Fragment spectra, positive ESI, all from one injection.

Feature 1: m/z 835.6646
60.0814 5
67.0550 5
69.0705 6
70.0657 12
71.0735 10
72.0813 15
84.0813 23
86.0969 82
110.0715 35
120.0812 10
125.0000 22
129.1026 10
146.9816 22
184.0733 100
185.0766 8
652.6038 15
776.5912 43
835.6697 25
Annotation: Ion formula C47H93N2NaO6P+; adduct and structure open. Retention 3.7 min.
Fragment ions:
  m/z 835.6697 C47H93N2NaO6P+ precursor
  m/z 776.5912 C44H84NNaO6P+ (C3H9N lost)
  m/z 146.9816 C2H5NaO4P+
  m/z 129.1026 C6H13N2O+
  m/z 120.0812 C8H10N+
  m/z 86.0969 C5H12N+
  m/z 84.0813 C5H10N+
  m/z 72.0813 C4H10N+
  m/z 70.0657 C4H8N+
  m/z 69.0705 C5H9+
  m/z 67.0550 C5H7+
  m/z 60.0814 C3H10N+

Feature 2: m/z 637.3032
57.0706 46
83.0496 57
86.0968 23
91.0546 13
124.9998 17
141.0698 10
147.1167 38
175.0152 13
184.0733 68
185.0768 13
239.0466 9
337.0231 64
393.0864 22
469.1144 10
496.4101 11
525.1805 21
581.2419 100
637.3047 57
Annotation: Unknown. Retention 3.3 min.

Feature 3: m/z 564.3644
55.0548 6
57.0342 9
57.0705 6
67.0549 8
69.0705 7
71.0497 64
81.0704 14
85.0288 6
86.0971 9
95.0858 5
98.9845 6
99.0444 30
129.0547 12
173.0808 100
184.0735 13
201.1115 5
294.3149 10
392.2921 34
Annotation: Ion formula C28H55NO8P+; adduct and structure open. Retention 3.2 min.
Fragment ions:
  m/z 392.2921 C20H43NO4P+
  m/z 294.3149 C20H40N+
  m/z 184.0735 C5H15NO4P+
  m/z 173.0808 C8H13O4+
  m/z 129.0547 C6H9O3+
  m/z 99.0444 C5H7O2+
  m/z 98.9845 H4O4P+
  m/z 95.0858 C7H11+
  m/z 86.0971 C5H12N+
  m/z 85.0288 C4H5O2+
  m/z 81.0704 C6H9+
  m/z 71.0497 C4H7O+
  m/z 69.0705 C5H9+
  m/z 67.0549 C5H7+
  m/z 57.0705 C4H9+
  m/z 57.0342 C3H5O+
  m/z 55.0548 C4H7+

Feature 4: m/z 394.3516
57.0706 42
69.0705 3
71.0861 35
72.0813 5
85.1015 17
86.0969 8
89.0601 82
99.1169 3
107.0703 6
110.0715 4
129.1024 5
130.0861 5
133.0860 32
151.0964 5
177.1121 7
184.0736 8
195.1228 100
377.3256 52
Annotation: C21H48NO5+; most likely C21H44O5 as [M+NH4]+. No structure assigned. Class: Organooxygen compounds. Retention 3.2 min.
Fragment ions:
  m/z 377.3256 C21H45O5+ (NH3 lost)
  m/z 195.1228 C8H19O5+
  m/z 151.0964 C6H15O4+
  m/z 107.0703 C4H11O3+
  m/z 85.1015 C6H13+
  m/z 71.0861 C5H11+
  m/z 57.0706 C4H9+
Possible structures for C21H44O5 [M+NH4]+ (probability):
  2-[2-[2-(2-tridecoxyethoxy)ethoxy]ethoxy]ethanol, CCCCCCCCCCCCCOCCOCCOCCOCCO 0.30
  2-[2-[2-[2-(11-methyldodecoxy)ethoxy]ethoxy]ethoxy]ethanol, CC(C)CCCCCCCCCCOCCOCCOCCOCCO 0.05
  something else 0.65

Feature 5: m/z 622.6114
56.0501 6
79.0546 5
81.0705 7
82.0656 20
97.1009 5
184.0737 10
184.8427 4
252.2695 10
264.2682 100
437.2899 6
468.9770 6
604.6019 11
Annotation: C40H80NO3+; most likely C40H79NO3 as [M+H]+. No structure assigned. Retention 5.1 min.
Fragment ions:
  m/z 604.6019 C40H78NO2+ (H2O lost)
  m/z 264.2682 C18H34N+
  m/z 252.2695 C17H34N+
  m/z 97.1009 C7H13+
  m/z 82.0656 C5H8N+
  m/z 81.0705 C6H9+
  m/z 79.0546 C6H7+
  m/z 56.0501 C3H6N+

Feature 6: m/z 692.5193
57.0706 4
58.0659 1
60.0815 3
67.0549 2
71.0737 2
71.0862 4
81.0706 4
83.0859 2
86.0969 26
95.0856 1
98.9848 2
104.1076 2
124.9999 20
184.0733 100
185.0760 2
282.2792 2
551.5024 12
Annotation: Ion formula C37H75NO8P+; adduct and structure open. Retention 4.0 min.
Fragment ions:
  m/z 551.5024 C35H67O4+
  m/z 184.0733 C5H15NO4P+
  m/z 124.9999 C2H6O4P+
  m/z 86.0969 C5H12N+
  m/z 71.0862 C5H11+

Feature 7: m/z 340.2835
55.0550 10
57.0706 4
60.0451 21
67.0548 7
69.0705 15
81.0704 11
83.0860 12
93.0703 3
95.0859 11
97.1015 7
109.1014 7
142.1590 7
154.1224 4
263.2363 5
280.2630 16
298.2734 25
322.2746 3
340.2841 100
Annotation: C20H38NO3+; most likely C20H37NO3 as [M+H]+. No structure assigned. Class: Fatty Acyls. Retention 3.1 min.
Fragment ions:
  m/z 340.2841 C20H38NO3+ precursor
  m/z 322.2746 C20H36NO2+ (H2O lost)
  m/z 298.2734 C18H36NO2+ (C2H2O lost)
  m/z 280.2630 C18H34NO+ (C2H4O2 lost)
  m/z 263.2363 C18H31O+ (C2H7NO2 lost)
  m/z 154.1224 C9H16NO+
  m/z 142.1590 C9H20N+
  m/z 109.1014 C8H13+
  m/z 97.1015 C7H13+
  m/z 95.0859 C7H11+
  m/z 93.0703 C7H9+
  m/z 83.0860 C6H11+
  m/z 81.0704 C6H9+
  m/z 69.0705 C5H9+
  m/z 67.0548 C5H7+
  m/z 60.0451 C2H6NO+
  m/z 57.0706 C4H9+
  m/z 55.0550 C4H7+

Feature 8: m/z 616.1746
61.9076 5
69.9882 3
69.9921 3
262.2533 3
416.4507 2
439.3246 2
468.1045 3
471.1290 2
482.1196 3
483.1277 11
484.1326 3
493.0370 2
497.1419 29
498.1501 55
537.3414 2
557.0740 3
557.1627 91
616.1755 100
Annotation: No confident match or formula. Retention 4.7 min.

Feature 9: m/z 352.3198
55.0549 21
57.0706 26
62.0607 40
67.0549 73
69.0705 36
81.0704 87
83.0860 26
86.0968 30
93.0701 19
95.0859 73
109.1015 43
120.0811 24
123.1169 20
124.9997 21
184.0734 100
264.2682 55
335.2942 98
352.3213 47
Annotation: Lipid: NAE 20:2 (C22H41NO2, [M+H]+). Retention 3.2 min.
Fragment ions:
  m/z 352.3213 C22H42NO2+ precursor
  m/z 335.2942 C22H39O2+ (NH3 lost)
  m/z 264.2682 C18H34N+ (C4H8O2 lost)
  m/z 123.1169 C9H15+
  m/z 120.0811 C8H10N+
  m/z 109.1015 C8H13+
  m/z 95.0859 C7H11+
  m/z 93.0701 C7H9+
  m/z 83.0860 C6H11+
  m/z 81.0704 C6H9+
  m/z 69.0705 C5H9+
  m/z 67.0549 C5H7+
  m/z 62.0607 C2H8NO+
  m/z 57.0706 C4H9+
  m/z 55.0549 C4H7+

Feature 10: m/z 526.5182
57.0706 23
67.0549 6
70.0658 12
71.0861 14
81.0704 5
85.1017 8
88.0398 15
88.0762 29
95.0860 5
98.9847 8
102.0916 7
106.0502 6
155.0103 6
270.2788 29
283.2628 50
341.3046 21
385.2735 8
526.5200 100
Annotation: Ion formula C33H68NO3+; adduct and structure open. Retention 3.6 min.
Fragment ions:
  m/z 526.5200 C33H68NO3+ precursor
  m/z 341.3046 C21H41O3+
  m/z 283.2628 C18H35O2+
  m/z 270.2788 C17H36NO+
  m/z 95.0860 C7H11+
  m/z 85.1017 C6H13+
  m/z 81.0704 C6H9+
  m/z 71.0861 C5H11+
  m/z 67.0549 C5H7+
  m/z 57.0706 C4H9+

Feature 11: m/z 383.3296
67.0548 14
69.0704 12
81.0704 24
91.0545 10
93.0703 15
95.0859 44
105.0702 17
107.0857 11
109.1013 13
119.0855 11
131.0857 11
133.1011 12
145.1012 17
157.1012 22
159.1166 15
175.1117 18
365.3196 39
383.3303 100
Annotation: Ion formula C27H43O+; adduct and structure open. Class: Steroids and steroid derivatives. Retention 3.5 min.
Fragment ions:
  m/z 383.3303 C27H43O+ precursor
  m/z 365.3196 C27H41+ (H2O lost)
  m/z 175.1117 C12H15O+
  m/z 159.1166 C12H15+
  m/z 157.1012 C12H13+
  m/z 145.1012 C11H13+
  m/z 133.1011 C10H13+
  m/z 131.0857 C10H11+
  m/z 119.0855 C9H11+
  m/z 109.1013 C8H13+
  m/z 107.0857 C8H11+
  m/z 105.0702 C8H9+
  m/z 95.0859 C7H11+
  m/z 93.0703 C7H9+
  m/z 91.0545 C7H7+
  m/z 81.0704 C6H9+
  m/z 69.0704 C5H9+
  m/z 67.0548 C5H7+

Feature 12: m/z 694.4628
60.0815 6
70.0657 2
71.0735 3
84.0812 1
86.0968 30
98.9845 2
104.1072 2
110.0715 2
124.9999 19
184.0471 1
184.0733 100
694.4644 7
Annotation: [M]+ of PC 27:1;O2, C35H69NO10P. Retention 3.1 min.
Fragment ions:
  m/z 694.4644 C35H69NO10P+ precursor
  m/z 184.0733 C5H15NO4P+
  m/z 124.9999 C2H6O4P+
  m/z 86.0968 C5H12N+
  m/z 60.0815 C3H10N+

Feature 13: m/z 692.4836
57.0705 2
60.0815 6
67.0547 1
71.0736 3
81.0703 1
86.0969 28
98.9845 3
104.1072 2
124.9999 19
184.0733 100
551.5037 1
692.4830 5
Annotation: Ion formula C36H71NO9P+; adduct and structure open. Retention 3.3 min.
Fragment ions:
  m/z 692.4830 C36H71NO9P+ precursor
  m/z 184.0733 C5H15NO4P+
  m/z 124.9999 C2H6O4P+
  m/z 86.0969 C5H12N+
  m/z 60.0815 C3H10N+

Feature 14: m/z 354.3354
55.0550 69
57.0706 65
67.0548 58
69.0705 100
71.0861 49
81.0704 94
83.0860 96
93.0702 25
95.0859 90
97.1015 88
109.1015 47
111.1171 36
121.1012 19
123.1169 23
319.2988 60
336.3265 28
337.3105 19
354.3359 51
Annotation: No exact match. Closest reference: FA 22:1 amide ([M+H]+ 338.3417), shifted by +15.9949 (+O). Formula C22H43NO2, [M+H]+. Suggests an extra oxygen (hydroxylated or oxidized form). Treat the relationship as a lead only. Retention 3.3 min.
Fragment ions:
  m/z 354.3359 C22H44NO2+ precursor
  m/z 337.3105 C22H41O2+ (NH3 lost)
  m/z 319.2988 C22H39O+ (H2O + NH3 lost)
  m/z 123.1169 C9H15+
  m/z 121.1012 C9H13+
  m/z 111.1171 C8H15+
  m/z 109.1015 C8H13+
  m/z 97.1015 C7H13+
  m/z 95.0859 C7H11+
  m/z 93.0702 C7H9+
  m/z 83.0860 C6H11+
  m/z 81.0704 C6H9+
  m/z 71.0861 C5H11+
  m/z 69.0705 C5H9+
  m/z 67.0548 C5H7+
  m/z 57.0706 C4H9+
  m/z 55.0550 C4H7+

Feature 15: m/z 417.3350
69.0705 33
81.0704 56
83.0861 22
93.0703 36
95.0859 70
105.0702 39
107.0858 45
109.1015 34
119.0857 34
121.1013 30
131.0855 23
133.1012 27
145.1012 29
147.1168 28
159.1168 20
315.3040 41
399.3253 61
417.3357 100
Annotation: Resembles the [M+H-H2O]+ spectrum of 7alpha-Hydroxycholesterol (CC(C)CCCC(C)C1CCC2C3C(O)C=C4CC(O)CCC4(C)C3CCC12C, m/z 385.3465); the precursor differs by +O2. That gives C27H45O3+. Likely change: two more oxygens. The scaffold is a hypothesis. Retention 3.3 min.
Fragment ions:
  m/z 417.3357 C27H45O3+ precursor
  m/z 399.3253 C27H43O2+ (H2O lost)
  m/z 159.1168 C12H15+
  m/z 147.1168 C11H15+
  m/z 145.1012 C11H13+
  m/z 133.1012 C10H13+
  m/z 131.0855 C10H11+
  m/z 121.1013 C9H13+
  m/z 119.0857 C9H11+
  m/z 109.1015 C8H13+
  m/z 107.0858 C8H11+
  m/z 105.0702 C8H9+
  m/z 95.0859 C7H11+
  m/z 93.0703 C7H9+
  m/z 83.0861 C6H11+
  m/z 81.0704 C6H9+
  m/z 69.0705 C5H9+

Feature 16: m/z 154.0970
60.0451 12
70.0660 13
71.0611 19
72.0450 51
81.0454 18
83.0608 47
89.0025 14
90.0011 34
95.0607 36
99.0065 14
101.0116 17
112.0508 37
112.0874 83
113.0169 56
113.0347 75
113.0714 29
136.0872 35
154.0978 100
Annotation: Ion formula C7H12N3O+; adduct and structure open. Retention 4.2 min.
Fragment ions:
  m/z 154.0978 C7H12N3O+ precursor
  m/z 136.0872 C7H10N3+ (H2O lost)
  m/z 113.0714 C5H9N2O+ (C2H3N lost)
  m/z 112.0874 C5H10N3+ (C2H2O lost)
  m/z 112.0508 C4H6N3O+ (C3H6 lost)
  m/z 95.0607 C5H7N2+ (C2H5NO lost)
  m/z 83.0608 C4H7N2+ (C3H5NO lost)
  m/z 81.0454 C4H5N2+ (C3H7NO lost)
  m/z 72.0450 C3H6NO+ (C4H6N2 lost)
  m/z 71.0611 C3H7N2+ (C4H5NO lost)
  m/z 70.0660 C4H8N+ (C3H4N2O lost)
  m/z 60.0451 C2H6NO+ (C5H6N2 lost)

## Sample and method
Source: Golden Syrian hamster
Acquired on: Q Exactive Plus
Treatment: antibiotics
Method: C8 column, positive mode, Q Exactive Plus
Material: spleen
Health: uninfected
Dataset: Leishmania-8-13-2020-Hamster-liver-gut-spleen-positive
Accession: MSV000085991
